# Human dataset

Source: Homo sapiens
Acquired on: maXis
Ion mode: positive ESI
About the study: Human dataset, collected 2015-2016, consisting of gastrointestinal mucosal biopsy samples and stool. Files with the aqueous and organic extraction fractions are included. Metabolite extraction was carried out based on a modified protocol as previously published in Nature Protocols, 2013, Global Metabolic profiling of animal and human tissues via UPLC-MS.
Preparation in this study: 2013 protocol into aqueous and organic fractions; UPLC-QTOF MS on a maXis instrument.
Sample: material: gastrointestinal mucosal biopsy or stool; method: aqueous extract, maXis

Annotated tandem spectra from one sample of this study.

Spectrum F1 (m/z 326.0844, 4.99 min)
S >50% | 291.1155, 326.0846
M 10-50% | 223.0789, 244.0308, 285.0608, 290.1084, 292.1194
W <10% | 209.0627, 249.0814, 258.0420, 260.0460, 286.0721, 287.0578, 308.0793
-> Composition C18H14ClFN3+; not identified further. Class: Benzodiazepines. (p = 1.00).
Annotated peaks: 244.0308: C14H8ClFN+ (loss of C4H6N2) | 249.0814: C16H10FN2+ (loss of C2H4ClN) | 290.1084: C18H13FN3+ (loss of HCl) | 326.0846: precursor

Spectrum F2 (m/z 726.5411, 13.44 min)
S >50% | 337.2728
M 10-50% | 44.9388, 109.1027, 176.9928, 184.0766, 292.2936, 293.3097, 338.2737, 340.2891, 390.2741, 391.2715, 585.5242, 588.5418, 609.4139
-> Composition C41H77NO7P+; not identified further. Class: Glycerophospholipids. (p = 0.97).
Annotated peaks: 176.9928: C5H6O5P+ | 184.0766: C12H10NO+ | 337.2728: C21H37O3+ | 390.2741: C20H41NO4P+ | 585.5242: C39H69O3+

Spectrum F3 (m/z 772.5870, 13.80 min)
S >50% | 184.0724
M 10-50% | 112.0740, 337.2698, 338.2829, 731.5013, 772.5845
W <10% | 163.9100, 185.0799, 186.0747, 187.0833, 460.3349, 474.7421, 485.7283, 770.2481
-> Tentative composition C43H83NO8P+. (p = 0.69).
Annotated peaks: 112.0740: C6H10NO+ | 184.0724: C5H15NO4P+ | 185.0799: C9H13O4+ | 337.2698: C21H37O3+ | 772.5845: precursor

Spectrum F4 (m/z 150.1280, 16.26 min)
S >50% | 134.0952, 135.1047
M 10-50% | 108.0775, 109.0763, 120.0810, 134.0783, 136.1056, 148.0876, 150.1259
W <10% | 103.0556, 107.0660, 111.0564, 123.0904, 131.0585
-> Composition C10H16N+; not identified further. (p = 0.97).
Annotated peaks: 120.0810: C8H10N+ (loss of C2H6) | 134.0952: C9H12N+ (loss of CH4) | 150.1259: precursor
